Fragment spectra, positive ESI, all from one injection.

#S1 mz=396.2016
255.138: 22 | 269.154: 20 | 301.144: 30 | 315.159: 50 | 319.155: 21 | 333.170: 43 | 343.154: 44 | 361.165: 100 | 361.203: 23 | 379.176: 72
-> Ion C20H30NO7+, likely [M+NH4]+ of C20H26O7; structure open. (p = 0.98). RT = 6.9 min

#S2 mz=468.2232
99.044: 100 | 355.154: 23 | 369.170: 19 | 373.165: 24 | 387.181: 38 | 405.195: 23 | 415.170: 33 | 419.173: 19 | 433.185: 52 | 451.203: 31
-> Ion C23H34NO9+, likely [M+NH4]+ of C23H30O9; structure open. (p = 0.90). RT = 6.7 min

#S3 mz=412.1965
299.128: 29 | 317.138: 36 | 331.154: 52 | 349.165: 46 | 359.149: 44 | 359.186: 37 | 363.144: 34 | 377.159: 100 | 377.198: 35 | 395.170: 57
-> Ion C20H30NO8+, likely [M+NH4]+ of C20H26O8; structure open. (p = 0.95). RT = 6.9 min

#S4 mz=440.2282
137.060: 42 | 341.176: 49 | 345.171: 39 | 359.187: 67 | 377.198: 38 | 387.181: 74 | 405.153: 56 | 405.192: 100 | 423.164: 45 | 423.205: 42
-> Ion C22H34NO8+, likely [M+NH4]+ of C22H30O8; structure open. (p = 0.97). RT = 6.8 min

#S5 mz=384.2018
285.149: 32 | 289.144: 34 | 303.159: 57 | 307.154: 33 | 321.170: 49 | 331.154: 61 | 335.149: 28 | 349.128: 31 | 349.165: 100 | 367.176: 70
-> Ion C19H30NO7+, likely [M+NH4]+ of C19H26O7; structure open. (p = 0.99). RT = 6.8 min

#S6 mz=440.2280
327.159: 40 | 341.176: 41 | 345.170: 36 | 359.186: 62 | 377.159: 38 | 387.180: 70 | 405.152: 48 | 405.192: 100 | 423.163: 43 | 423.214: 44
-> Ion C22H34NO8+, likely [M+NH4]+ of C22H30O8; structure open. (p = 0.98). RT = 6.9 min

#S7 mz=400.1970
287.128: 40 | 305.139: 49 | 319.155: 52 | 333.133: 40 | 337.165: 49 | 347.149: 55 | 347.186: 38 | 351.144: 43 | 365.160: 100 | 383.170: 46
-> Ion C19H30NO8+, likely [M+NH4]+ of C19H26O8; structure open. (p = 0.97). RT = 6.8 min

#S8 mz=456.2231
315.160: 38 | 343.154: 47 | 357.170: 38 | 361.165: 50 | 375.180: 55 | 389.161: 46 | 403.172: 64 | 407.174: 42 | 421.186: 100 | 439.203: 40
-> Ion C22H34NO9+, likely [M+NH4]+ of C22H30O9; structure open. (p = 0.97). RT = 6.9 min

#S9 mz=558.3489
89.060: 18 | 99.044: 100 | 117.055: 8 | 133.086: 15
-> Ion C25H52NO12+, likely [M+NH4]+ of C25H48O12; structure open. Likely class: Carboxylic acids and derivatives. (p = 0.97). RT = 6.9 min

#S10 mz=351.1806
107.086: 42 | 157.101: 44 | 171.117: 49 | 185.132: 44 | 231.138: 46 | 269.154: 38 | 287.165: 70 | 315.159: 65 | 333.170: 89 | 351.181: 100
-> Ion formula C19H27O6+; adduct and structure open. (p = 1.00). RT = 6.8 min

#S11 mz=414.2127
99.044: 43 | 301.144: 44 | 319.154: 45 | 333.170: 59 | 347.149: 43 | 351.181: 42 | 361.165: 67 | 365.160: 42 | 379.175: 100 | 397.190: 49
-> Ion C20H32NO8+, likely [M+NH4]+ of C20H28O8; structure open. (p = 0.97). RT = 6.9 min

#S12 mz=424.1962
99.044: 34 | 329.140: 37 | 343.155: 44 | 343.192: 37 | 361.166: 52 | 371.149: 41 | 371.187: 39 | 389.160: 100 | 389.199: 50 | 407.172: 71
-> Ion C21H30NO8+, likely [M+NH4]+ of C21H26O8; structure open. (p = 0.94). RT = 6.7 min

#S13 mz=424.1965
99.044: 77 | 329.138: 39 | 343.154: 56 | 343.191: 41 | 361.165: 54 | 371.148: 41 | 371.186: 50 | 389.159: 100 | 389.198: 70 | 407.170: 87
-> Ion C21H30NO8+, likely [M+NH4]+ of C21H26O8; structure open. (p = 0.92). RT = 6.9 min

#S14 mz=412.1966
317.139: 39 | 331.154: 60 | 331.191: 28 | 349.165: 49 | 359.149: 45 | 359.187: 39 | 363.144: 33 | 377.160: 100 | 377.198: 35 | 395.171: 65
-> Ion C20H30NO8+, likely [M+NH4]+ of C20H26O8; structure open. (p = 0.96). RT = 6.8 min

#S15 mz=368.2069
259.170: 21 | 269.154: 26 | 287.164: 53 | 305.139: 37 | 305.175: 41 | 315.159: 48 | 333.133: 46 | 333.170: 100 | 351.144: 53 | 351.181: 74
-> Ion C19H30NO6+, likely [M+NH4]+ of C19H26O6; structure open. (p = 1.00). RT = 6.7 min

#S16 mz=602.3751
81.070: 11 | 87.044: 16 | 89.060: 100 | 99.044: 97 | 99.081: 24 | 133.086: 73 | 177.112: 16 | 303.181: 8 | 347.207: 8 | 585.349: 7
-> Ion C27H56NO13+, likely [M+NH4]+ of C27H52O13; structure open. (p = 1.00). RT = 6.8 min

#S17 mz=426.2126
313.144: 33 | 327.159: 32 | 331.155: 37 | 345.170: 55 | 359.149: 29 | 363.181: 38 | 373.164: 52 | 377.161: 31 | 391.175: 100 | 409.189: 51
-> Ion C21H32NO8+, likely [M+NH4]+ of C21H28O8; structure open. (p = 0.93). RT = 6.8 min

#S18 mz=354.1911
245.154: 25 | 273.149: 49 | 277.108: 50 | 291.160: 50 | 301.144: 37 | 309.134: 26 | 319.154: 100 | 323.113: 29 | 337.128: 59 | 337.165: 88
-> Ion C18H28NO6+, likely [M+NH4]+ of C18H24O6; structure open. (p = 1.00). RT = 6.7 min

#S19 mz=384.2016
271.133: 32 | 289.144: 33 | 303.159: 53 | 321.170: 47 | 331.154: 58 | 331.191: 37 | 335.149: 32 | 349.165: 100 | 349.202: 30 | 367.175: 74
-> Ion C19H30NO7+, likely [M+NH4]+ of C19H26O7; structure open. (p = 0.97). RT = 6.9 min

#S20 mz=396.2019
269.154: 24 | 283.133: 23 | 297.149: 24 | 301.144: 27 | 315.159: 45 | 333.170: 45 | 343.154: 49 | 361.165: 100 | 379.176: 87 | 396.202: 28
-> Ion C20H30NO7+, likely [M+NH4]+ of C20H26O7; structure open. (p = 0.99). RT = 6.8 min

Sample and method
Source given for the study: environmental samples
Acquired on: Q Exactive
Study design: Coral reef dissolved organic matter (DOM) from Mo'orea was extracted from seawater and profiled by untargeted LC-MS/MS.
Method: Q Exactive LC-MS/MS, PPL extract
Material: seawater DOM (PPL extract)
Setting: coral reef, Mo'orea
Project: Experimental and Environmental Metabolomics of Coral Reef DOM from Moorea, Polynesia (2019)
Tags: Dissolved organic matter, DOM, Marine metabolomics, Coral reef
